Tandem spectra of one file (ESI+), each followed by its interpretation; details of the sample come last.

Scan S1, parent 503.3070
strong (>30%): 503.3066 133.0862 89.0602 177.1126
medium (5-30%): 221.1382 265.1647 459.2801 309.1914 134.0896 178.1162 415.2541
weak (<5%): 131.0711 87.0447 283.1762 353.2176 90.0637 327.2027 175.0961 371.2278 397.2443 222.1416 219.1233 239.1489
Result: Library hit: undecaethylene glycol; C22H46O12; [M+H]+; C(COCCOCCO)OCCOCCOCCOCCOCCOCCOCCOCCO. Compound class: Organic oxygen compounds > Organooxygen compounds. tR 168 s.
Peak assignments: 503.3066: precursor; 327.2027: C14H31O8+ (piece *OCCOCCOCCOCCOCCOCCOCCO); 283.1762: C12H27O7+ (piece *OCCOCCOCCOCCOCCOCCO); 265.1647: C12H25O6+ (piece *CCOCCOCCOCCOCCOCCO); 239.1489: C10H23O6+ (piece *OCCOCCOCCOCCOCCO); 221.1382: C10H21O5+ (piece *CCOCCOCCOCCOCCO); 177.1126: C8H17O4+ (piece *CCOCCOCCOCCO); 175.0961: C8H15O4+; 133.0862: C6H13O3+ (piece *CCOCCOCCO); 131.0711: C6H11O3+; 89.0602: C4H9O2+ (piece *CCOCCO); 87.0447: C4H7O2+

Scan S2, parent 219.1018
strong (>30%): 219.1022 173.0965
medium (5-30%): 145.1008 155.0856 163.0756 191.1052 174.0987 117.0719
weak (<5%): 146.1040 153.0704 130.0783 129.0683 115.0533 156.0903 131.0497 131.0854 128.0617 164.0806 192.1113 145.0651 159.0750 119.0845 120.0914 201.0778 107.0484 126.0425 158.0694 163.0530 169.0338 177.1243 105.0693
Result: The ion is C13H15O3+. Confidence 1.00. tR 217 s.
Peak assignments: 219.1022: precursor; 173.0965: C12H13O+ (loss of CH2O2); 163.0756: C10H11O2+ (loss of C3H4O); 155.0856: C12H11+ (loss of CH2O2 + H2O); 153.0704: C12H9+ (loss of CH6O3); 145.1008: C11H13+ (loss of C2H2O3); 145.0651: C10H9O+ (loss of C3H6O2); 131.0854: C10H11+ (loss of C3H4O3); 131.0497: C9H7O+ (loss of C4H8O2)

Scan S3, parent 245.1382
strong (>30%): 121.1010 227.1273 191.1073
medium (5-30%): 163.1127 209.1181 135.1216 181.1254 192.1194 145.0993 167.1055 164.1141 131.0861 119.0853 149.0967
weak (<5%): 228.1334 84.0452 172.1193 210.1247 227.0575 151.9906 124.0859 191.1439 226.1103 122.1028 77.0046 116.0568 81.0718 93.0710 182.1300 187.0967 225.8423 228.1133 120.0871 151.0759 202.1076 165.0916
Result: Likely formula C12H20O5 ([M+H]+, ion C12H21O5+). Confidence 0.96. tR 159 s.
Peak assignments: 227.1273: C12H19O4+ (loss of H2O); 209.1181: C12H17O3+ (loss of 2 H2O); 191.1073: C12H15O2+ (loss of 3 H2O); 163.1127: C11H15O+ (loss of CH6O4); 149.0967: C10H13O+ (loss of C2H8O4); 131.0861: C10H11+; 121.1010: C9H13+; 119.0853: C9H11+

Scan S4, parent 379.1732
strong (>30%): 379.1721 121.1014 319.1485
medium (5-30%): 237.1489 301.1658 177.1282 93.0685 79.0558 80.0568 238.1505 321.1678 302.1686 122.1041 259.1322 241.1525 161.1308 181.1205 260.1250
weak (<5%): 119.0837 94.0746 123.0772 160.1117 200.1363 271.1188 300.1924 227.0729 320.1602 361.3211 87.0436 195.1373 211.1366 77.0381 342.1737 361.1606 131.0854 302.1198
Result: Likely formula C18H28O7 ([M+Na]+, ion C18H28NaO7+). Likely class: Carboxylic acids and derivatives. Confidence 0.95. tR 275 s.
Peak assignments: 379.1721: precursor; 321.1678: C16H26NaO5+ (loss of C2H2O2); 301.1658: C15H25O6+ (loss of C3H3NaO); 271.1188: C13H19O6+; 237.1489: C14H21O3+; 195.1373: C12H19O2+; 181.1205: C9H18NaO2+; 177.1282: C12H17O+; 131.0854: C10H11+; 121.1014: C9H13+; 87.0436: C4H7O2+; 77.0381: C6H5+

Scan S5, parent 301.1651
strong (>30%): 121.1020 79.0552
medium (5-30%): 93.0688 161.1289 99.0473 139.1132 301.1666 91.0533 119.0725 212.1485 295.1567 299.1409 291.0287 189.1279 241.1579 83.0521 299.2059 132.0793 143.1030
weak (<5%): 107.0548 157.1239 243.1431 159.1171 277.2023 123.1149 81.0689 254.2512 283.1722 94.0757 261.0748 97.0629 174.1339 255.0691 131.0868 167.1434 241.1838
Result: The ion is C15H25O6+. Confidence 0.93. tR 276 s.
Peak assignments: 301.1666: precursor; 189.1279: C13H17O+; 159.1171: C12H15+; 121.1020: C9H13+; 79.0552: C6H7+

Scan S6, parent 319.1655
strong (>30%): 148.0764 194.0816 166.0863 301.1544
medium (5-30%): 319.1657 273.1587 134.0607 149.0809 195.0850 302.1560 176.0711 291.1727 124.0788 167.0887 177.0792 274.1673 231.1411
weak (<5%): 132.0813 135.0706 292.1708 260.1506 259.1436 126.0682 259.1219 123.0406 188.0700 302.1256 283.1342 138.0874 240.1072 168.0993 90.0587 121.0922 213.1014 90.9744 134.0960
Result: The ion is C17H23N2O4+. Confidence 1.00. tR 201 s.
Peak assignments: 319.1657: precursor; 301.1544: C17H21N2O3+ (loss of H2O); 194.0816: C10H12NO3+; 176.0711: C10H10NO2+; 166.0863: C9H12NO2+; 148.0764: C9H10NO+; 134.0607: C8H8NO+; 132.0813: C9H10N+

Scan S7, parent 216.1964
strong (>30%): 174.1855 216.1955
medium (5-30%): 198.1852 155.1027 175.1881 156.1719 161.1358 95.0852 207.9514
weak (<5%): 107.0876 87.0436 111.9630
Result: Likely formula C12H25NO2 ([M+H]+, ion C12H26NO2+). Likely class: Carboxylic acids and derivatives. Confidence 0.97. tR 267 s.
Ranked candidates for C12H25NO2 [M+H]+: CCCCCCCCN(CCO)C(C)=O (in silico) (20%); none of these (80%)
Peak assignments: 216.1955: precursor; 198.1852: C12H24NO+ (loss of H2O); 174.1855: C10H24NO+ (loss of C2H2O); 95.0852: C7H11+; 87.0436: C4H7O2+

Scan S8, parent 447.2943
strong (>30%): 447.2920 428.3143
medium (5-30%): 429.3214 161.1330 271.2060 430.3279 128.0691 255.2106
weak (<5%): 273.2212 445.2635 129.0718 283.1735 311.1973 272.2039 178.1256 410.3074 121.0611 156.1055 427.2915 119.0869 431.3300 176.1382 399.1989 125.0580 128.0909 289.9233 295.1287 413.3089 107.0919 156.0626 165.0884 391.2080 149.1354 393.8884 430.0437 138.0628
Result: Unassigned. tR 242 s.

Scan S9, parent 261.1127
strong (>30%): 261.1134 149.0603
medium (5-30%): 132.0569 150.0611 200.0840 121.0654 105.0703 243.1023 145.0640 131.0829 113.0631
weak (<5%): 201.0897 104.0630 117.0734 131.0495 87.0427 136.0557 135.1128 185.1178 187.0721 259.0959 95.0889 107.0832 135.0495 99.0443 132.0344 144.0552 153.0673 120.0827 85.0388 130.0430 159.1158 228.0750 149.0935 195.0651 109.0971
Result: The ion is C15H17O4+. Likely class: Prenol lipids. Confidence 1.00. tR 220 s.
Peak assignments: 261.1134: precursor; 243.1023: C15H15O3+ (loss of H2O); 200.0840: C13H12O2+•; 149.0603: C9H9O2+; 132.0569: C9H8O+•; 121.0654: C8H9O+; 105.0703: C8H9+

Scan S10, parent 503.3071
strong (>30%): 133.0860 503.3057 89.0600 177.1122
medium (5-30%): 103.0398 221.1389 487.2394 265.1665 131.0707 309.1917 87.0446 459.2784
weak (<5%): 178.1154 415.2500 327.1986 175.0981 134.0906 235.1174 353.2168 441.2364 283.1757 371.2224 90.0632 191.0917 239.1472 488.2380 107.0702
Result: Formula C22H46O12, ion [M+H]+. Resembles undecaethylene glycol (OCCOCCOCCOCCOCCOCCOCCOCCOCCOCCOCCO) but not peak for peak; possibly an isomer. Class: Organic oxygen compounds > Organooxygen compounds. tR 166 s.
Peak assignments: 503.3057: precursor; 283.1757: C12H27O7+; 221.1389: C10H21O5+; 177.1122: C8H17O4+; 133.0860: C6H13O3+; 131.0707: C6H11O3+; 107.0702: C4H11O3+; 89.0600: C4H9O2+; 87.0446: C4H7O2+

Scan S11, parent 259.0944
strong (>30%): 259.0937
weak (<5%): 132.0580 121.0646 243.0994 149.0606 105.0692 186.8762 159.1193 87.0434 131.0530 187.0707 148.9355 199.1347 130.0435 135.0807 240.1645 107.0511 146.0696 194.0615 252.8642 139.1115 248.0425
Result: The ion is C13H16NaO4+. Another ion of the same compound would help confirm this. Confidence 0.94. tR 216 s.
Peak assignments: 259.0937: precursor; 149.0606: C9H9O2+; 139.1115: C9H15O+; 135.0807: C9H11O+; 132.0580: C9H8O+•; 121.0646: C8H9O+; 105.0692: C8H9+; 87.0434: C4H7O2+

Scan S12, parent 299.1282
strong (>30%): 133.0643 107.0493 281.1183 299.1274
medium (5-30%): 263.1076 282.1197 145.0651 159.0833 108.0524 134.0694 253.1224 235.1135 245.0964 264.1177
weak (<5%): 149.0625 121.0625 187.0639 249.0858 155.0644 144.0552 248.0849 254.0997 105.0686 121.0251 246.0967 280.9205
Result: Putatively Enterolactone (C18H18O4, [M+H]+): c1(CC2COC(=O)C2Cc2cccc(O)c2)cccc(O)c1. Belongs to Furanoid lignans. tR 238 s.
Peak assignments: 299.1274: precursor; 281.1183: C18H17O3+ (loss of H2O); 263.1076: C18H15O2+ (loss of 2 H2O); 245.0964: C18H13O+ (loss of 3 H2O); 145.0651: C10H9O+; 133.0643: C9H9O+; 107.0493: C7H7O+ (piece *Cc1cccc(O)c1)

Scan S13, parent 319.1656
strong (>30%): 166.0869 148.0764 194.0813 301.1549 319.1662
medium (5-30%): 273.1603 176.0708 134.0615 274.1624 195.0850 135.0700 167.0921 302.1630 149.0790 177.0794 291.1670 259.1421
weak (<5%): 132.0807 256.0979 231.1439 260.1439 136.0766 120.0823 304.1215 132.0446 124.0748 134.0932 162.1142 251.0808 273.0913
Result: The ion is C17H23N2O4+. Confidence 1.00. tR 200 s.
Peak assignments: 319.1662: precursor; 301.1549: C17H21N2O3+ (loss of H2O); 273.1603: C16H21N2O2+ (loss of CH2O2); 194.0813: C10H12NO3+; 176.0708: C10H10NO2+; 166.0869: C9H12NO2+; 148.0764: C9H10NO+; 132.0807: C9H10N+

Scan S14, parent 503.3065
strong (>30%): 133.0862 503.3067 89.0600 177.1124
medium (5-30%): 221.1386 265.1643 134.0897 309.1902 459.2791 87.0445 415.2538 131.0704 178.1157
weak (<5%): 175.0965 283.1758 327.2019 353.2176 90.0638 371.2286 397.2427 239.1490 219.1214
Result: Level 2: undecaethylene glycol | C22H46O12 | [M+H]+ | OCCOCCOCCOCCOCCOCCOCCOCCOCCOCCOCCO. (Organic oxygen compounds > Organooxygen compounds). tR 167 s.
Peak assignments: 503.3067: precursor; 327.2019: C14H31O8+ (piece *OCCOCCOCCOCCOCCOCCOCCO); 283.1758: C12H27O7+ (piece *OCCOCCOCCOCCOCCOCCO); 265.1643: C12H25O6+ (piece *CCOCCOCCOCCOCCOCCO); 239.1490: C10H23O6+ (piece *OCCOCCOCCOCCOCCO); 221.1386: C10H21O5+ (piece *CCOCCOCCOCCOCCO); 177.1124: C8H17O4+ (piece *CCOCCOCCOCCO); 175.0965: C8H15O4+; 133.0862: C6H13O3+ (piece *CCOCCOCCO); 131.0704: C6H11O3+; 89.0600: C4H9O2+ (piece *CCOCCO); 87.0445: C4H7O2+

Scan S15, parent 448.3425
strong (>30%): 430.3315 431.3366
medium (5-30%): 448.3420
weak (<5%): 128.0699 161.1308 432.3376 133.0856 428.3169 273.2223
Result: The ion is C27H46NO4+. Likely class: Steroids and steroid derivatives. Confidence 1.00. tR 226 s.
Peak assignments: 448.3420: precursor; 430.3315: C27H44NO3+ (loss of H2O); 128.0699: C6H10NO2+

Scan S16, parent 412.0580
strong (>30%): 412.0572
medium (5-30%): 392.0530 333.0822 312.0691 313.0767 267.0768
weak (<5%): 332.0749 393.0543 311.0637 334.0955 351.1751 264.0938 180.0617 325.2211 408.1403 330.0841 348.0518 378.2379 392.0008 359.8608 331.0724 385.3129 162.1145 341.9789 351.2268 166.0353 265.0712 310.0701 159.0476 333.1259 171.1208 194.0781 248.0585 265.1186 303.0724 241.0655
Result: Likely formula C17H12F3N3O4S ([M+H]+, ion C17H13F3N3O4S+). Likely class: Azoles. Confidence 0.96. tR 272 s.
Ranked candidates for C17H12F3N3O4S [M+H]+: Carboxylic acid celecoxib, NS(=O)(=O)c1ccc(-n2nc(C(F)(F)F)cc2-c2ccc(C(=O)O)cc2)cc1 (47%); NS(=O)(=O)c1ccc(-n2nc(C(F)(F)F)cc2-c2cccc(C(=O)O)c2)cc1 (in silico) (7%); NS(=O)(=O)c1ccc(-n2nc(C(F)(F)F)cc2-c2ccc3c(c2)OCO3)cc1 (4%); none of these (42%)
Peak assignments: 412.0572: precursor; 392.0530: C17H12F2N3O4S+ (loss of HF); 333.0822: C17H13F2NO4+•; 331.0724: C17H13F2N2OS+ (loss of FNO3); 310.0701: C15H11F3NO3+; 180.0617: C10H8F2N+; 159.0476: C7H11O2S+

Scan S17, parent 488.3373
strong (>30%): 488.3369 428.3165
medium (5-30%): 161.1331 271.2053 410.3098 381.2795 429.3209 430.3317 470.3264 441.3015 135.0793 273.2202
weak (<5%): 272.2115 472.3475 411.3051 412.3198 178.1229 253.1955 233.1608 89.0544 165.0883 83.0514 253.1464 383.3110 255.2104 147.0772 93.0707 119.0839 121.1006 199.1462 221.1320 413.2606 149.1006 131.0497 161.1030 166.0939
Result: Likely formula C29H45NO5 ([M+H]+, ion C29H46NO5+). Likely class: Steroids and steroid derivatives. Confidence 0.93. tR 266 s.
Peak assignments: 488.3369: precursor; 470.3264: C29H44NO4+ (loss of H2O); 441.3015: C28H41O4+ (loss of CH5NO); 430.3317: C27H44NO3+ (loss of C2H2O2); 428.3165: C27H42NO3+ (loss of C2H4O2); 381.2795: C26H37O2+; 271.2053: C19H27O+; 255.2104: C19H27+; 253.1955: C19H25+; 178.1229: C11H16NO+; 161.1331: C12H17+; 121.1006: C9H13+; 93.0707: C7H9+

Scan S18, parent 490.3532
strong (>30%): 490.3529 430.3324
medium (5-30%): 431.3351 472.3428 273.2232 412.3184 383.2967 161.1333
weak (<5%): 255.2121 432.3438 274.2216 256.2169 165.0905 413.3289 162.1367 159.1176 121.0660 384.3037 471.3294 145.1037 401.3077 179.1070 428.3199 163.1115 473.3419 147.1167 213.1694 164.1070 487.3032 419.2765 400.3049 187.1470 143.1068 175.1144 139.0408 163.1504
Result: Likely formula C29H47NO5 ([M+H]+, ion C29H48NO5+). Likely class: Steroids and steroid derivatives. Confidence 0.92. tR 254 s.
Ranked candidates for C29H47NO5 [M+H]+: CC(=O)OC1CC(CO)CNC12OC1CC3C4CCC5CC(O)CCC5(C)C4CCC3(C)C1C2C (in silico) (15%); CC(=O)OC1CCC2(C)C(CCC3C2CCC2(C)C3CC3OC4(NCC(CO)CC4O)C(C)C32)C1 (in silico) (3%); none of these (82%)
Peak assignments: 490.3529: precursor; 472.3428: C29H46NO4+ (loss of H2O); 430.3324: C27H44NO3+ (loss of C2H4O2); 179.1070: C11H15O2+; 165.0905: C10H13O2+; 164.1070: C10H14NO+; 163.1115: C11H15O+; 161.1333: C12H17+; 159.1176: C12H15+; 147.1167: C11H15+; 121.0660: C8H9O+

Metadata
Organism: Homo sapiens
Instrument: maXis impact HD
Extract: 90% ethanol-water
Material: stool (fecal swab)
Method: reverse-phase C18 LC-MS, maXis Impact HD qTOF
Project: American Gut Phase 1 - Metabolomics
